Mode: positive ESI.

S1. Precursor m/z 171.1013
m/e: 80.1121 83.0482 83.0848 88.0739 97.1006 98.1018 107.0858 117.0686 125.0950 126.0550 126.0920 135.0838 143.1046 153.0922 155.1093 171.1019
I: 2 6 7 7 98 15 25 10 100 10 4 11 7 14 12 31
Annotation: Composition C9H15O3+; not identified further. Elutes at 3.1 min.
Fragment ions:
m/z 83.0482 C5H7O+ (C4H8O2 lost)
m/z 83.0848 C6H11+ (C3H4O3 lost)
m/z 97.1006 C7H13+ (C2H2O3 lost)
m/z 107.0858 C8H11+ (CH2O2 + H2O lost)
m/z 117.0686 C9H9+ (3 H2O lost)
m/z 125.0950 C8H13O+ (CH2O2 lost)
m/z 171.1019 C9H15O3+ (precursor)

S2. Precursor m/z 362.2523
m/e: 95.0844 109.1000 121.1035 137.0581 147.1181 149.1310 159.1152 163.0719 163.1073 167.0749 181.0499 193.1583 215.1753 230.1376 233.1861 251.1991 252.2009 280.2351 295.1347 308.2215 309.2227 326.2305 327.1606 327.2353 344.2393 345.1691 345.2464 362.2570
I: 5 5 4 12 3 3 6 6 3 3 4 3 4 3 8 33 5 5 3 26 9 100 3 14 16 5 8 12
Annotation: C18H36NO6+; most likely C18H35NO6 as [M+H]+. No structure assigned. Elutes at 3.2 min.
Fragment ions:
m/z 95.0844 C7H11+
m/z 109.1000 C8H13+
m/z 137.0581 C8H9O2+
m/z 159.1152 C12H15+
m/z 251.1991 C16H27O2+
m/z 308.2215 C18H30NO3+ (3 H2O lost)
m/z 326.2305 C18H32NO4+ (2 H2O lost)
m/z 362.2570 C18H36NO6+ (precursor)
Possible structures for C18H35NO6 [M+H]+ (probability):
0.17 O=C(O)CNC(=O)CCCCCCCC(O)C(O)CCCCCCO (in silico)
0.83 not listed

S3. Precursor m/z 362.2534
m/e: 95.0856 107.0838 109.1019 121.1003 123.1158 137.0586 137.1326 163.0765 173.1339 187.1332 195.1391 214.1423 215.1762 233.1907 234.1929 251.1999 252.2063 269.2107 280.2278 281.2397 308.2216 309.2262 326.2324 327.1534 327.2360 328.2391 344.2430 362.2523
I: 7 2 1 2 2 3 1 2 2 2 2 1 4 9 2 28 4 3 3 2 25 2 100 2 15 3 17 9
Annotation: C18H36NO6+; most likely C18H35NO6 as [M+H]+. No structure assigned. Elutes at 3.3 min.
Fragment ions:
m/z 95.0856 C7H11+
m/z 233.1907 C16H25O+
m/z 251.1999 C16H27O2+
m/z 308.2216 C18H30NO3+ (3 H2O lost)
m/z 326.2324 C18H32NO4+ (2 H2O lost)
m/z 344.2430 C18H34NO5+ (H2O lost)
m/z 362.2523 C18H36NO6+ (precursor)
Possible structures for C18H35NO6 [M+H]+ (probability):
0.19 O=C(O)CNC(=O)CCCCCCCC(O)C(O)CCCCCCO (in silico)
0.81 not listed

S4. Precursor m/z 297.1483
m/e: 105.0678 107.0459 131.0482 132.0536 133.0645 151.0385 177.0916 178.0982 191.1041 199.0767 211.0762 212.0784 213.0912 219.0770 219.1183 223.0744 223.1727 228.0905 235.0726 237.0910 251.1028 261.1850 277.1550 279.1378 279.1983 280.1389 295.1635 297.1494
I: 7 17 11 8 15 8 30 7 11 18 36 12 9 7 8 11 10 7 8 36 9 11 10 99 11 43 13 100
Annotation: Composition C19H21O3+; not identified further. Elutes at 3.3 min.
Fragment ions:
m/z 131.0482 C9H7O+
m/z 133.0645 C9H9O+
m/z 151.0385 C8H7O3+
m/z 177.0916 C11H13O2+
m/z 211.0762 C14H11O2+ (C5H10O lost)
m/z 213.0912 C14H13O2+ (C5H8O lost)
m/z 223.0744 C15H11O2+ (C4H10O lost)
m/z 237.0910 C16H13O2+ (C3H8O lost)
m/z 279.1378 C19H19O2+ (H2O lost)
m/z 297.1494 C19H21O3+ (precursor)

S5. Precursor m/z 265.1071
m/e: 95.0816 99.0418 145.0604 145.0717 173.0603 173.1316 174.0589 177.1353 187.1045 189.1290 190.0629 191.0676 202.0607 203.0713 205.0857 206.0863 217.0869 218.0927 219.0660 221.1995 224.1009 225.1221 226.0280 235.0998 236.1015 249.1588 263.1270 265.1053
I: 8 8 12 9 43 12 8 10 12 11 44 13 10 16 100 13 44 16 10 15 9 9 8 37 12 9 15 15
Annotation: Composition C14H17O5+; not identified further. Elutes at 3.6 min.
Fragment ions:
m/z 173.0603 C11H9O2+ (C3H8O3 lost)
m/z 203.0713 C12H11O3+ (C2H6O2 lost)
m/z 205.0857 C12H13O3+ (C2H4O2 lost)
m/z 217.0869 C13H13O3+ (CH4O2 lost)
m/z 219.0660 C12H11O4+ (C2H6O lost)
m/z 265.1053 C14H17O5+ (precursor)

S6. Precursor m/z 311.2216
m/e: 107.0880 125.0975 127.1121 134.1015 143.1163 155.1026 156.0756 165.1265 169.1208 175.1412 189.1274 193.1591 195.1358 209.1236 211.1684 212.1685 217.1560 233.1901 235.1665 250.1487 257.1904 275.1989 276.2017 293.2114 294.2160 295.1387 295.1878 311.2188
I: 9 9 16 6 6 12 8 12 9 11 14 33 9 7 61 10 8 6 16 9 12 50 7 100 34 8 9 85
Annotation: Composition C18H31O4+; not identified further. Elutes at 3.8 min.
Fragment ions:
m/z 127.1121 C8H15O+
m/z 165.1265 C11H17O+
m/z 169.1208 C10H17O2+
m/z 193.1591 C13H21O+
m/z 195.1358 C12H19O2+
m/z 211.1684 C13H23O2+
m/z 233.1901 C16H25O+ (C2H6O3 lost)
m/z 257.1904 C18H25O+ (3 H2O lost)
m/z 275.1989 C18H27O2+ (2 H2O lost)
m/z 293.2114 C18H29O3+ (H2O lost)
m/z 295.1878 C17H27O4+ (CH4 lost)
m/z 311.2188 C18H31O4+ (precursor)

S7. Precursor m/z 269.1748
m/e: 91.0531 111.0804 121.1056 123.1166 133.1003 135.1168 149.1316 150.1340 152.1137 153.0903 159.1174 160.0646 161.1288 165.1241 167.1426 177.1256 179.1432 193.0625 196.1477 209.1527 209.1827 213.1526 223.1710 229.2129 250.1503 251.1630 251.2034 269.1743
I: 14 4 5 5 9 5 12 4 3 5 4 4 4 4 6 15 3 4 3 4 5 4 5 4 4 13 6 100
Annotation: Composition C15H25O4+; not identified further. Elutes at 4.0 min.
Fragment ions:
m/z 91.0531 C7H7+
m/z 111.0804 C7H11O+
m/z 123.1166 C9H15+
m/z 133.1003 C10H13+
m/z 135.1168 C10H15+
m/z 149.1316 C11H17+
m/z 153.0903 C9H13O2+
m/z 159.1174 C12H15+
m/z 167.1426 C11H19O+
m/z 177.1256 C12H17O+ (C3H8O3 lost)
m/z 179.1432 C12H19O+ (C3H6O3 lost)
m/z 209.1527 C13H21O2+ (C2H4O2 lost)
m/z 251.1630 C15H23O3+ (H2O lost)
m/z 269.1743 C15H25O4+ (precursor)

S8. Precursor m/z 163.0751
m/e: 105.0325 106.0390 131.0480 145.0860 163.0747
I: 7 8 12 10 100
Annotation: Composition C10H11O2+; not identified further. Possibly formed in the source. Elutes at 4.1 min.
Fragment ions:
m/z 105.0325 C7H5O+ (C3H6O lost)
m/z 131.0480 C9H7O+ (CH4O lost)
m/z 163.0747 C10H11O2+ (precursor)

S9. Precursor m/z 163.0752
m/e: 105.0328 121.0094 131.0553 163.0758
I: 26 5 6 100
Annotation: Composition C10H11O2+; not identified further. Possibly formed in the source. Elutes at 4.1 min.
Fragment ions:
m/z 105.0328 C7H5O+ (C3H6O lost)
m/z 163.0758 C10H11O2+ (precursor)

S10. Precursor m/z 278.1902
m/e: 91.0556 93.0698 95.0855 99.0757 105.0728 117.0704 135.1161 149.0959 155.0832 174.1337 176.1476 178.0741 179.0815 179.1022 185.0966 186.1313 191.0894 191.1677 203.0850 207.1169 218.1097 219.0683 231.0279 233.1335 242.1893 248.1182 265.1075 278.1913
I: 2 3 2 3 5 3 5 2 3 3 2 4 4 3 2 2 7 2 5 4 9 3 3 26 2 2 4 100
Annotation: Composition C20H24N+; not identified further. Elutes at 4.1 min.
Fragment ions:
m/z 93.0698 C7H9+
m/z 95.0855 C7H11+
m/z 117.0704 C9H9+
m/z 135.1161 C10H15+
m/z 207.1169 C16H15+ (C4H9N lost)
m/z 233.1335 C18H17+ (C2H7N lost)
m/z 278.1913 C20H24N+ (precursor)

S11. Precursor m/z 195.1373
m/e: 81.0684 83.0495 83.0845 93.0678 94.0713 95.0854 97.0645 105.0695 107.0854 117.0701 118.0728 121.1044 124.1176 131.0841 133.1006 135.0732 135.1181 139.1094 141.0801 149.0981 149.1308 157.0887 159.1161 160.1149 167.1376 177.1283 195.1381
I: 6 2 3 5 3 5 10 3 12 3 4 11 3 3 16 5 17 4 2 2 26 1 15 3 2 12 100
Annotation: Composition C12H19O2+; not identified further. Elutes at 4.2 min.
Fragment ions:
m/z 81.0684 C6H9+
m/z 83.0495 C5H7O+
m/z 83.0845 C6H11+
m/z 95.0854 C7H11+
m/z 97.0645 C6H9O+ (C6H10O lost)
m/z 105.0695 C8H9+ (C4H10O2 lost)
m/z 107.0854 C8H11+ (C4H8O2 lost)
m/z 117.0701 C9H9+ (C3H10O2 lost)
m/z 131.0841 C10H11+ (C2H8O2 lost)
m/z 133.1006 C10H13+ (C2H6O2 lost)
m/z 149.1308 C11H17+ (CH2O2 lost)
m/z 159.1161 C12H15+ (2 H2O lost)
m/z 177.1283 C12H17O+ (H2O lost)
m/z 195.1381 C12H19O2+ (precursor)

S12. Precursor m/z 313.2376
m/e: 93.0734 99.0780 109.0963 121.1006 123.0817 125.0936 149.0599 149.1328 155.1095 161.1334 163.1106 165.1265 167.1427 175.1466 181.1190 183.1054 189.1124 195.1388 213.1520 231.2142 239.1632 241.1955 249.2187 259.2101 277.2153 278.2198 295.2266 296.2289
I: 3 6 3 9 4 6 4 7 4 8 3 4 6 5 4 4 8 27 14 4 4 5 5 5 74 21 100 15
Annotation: Composition C18H33O4+; not identified further. Elutes at 4.2 min.
Fragment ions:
m/z 121.1006 C9H13+
m/z 149.1328 C11H17+
m/z 167.1427 C11H19O+
m/z 189.1124 C9H17O4+
m/z 195.1388 C12H19O2+
m/z 241.1955 C18H25+ (H8O4 lost)
m/z 249.2187 C17H29O+ (CH2O2 + H2O lost)
m/z 277.2153 C18H29O2+ (2 H2O lost)
m/z 295.2266 C18H31O3+ (H2O lost)

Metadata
Organism: Homo sapiens
Instrument: maXis
Preparation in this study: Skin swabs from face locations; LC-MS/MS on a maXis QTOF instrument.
Treatment: Colgate facial cleanser
Time: day 1, 4 hours after first use
Material: facial skin swab
Data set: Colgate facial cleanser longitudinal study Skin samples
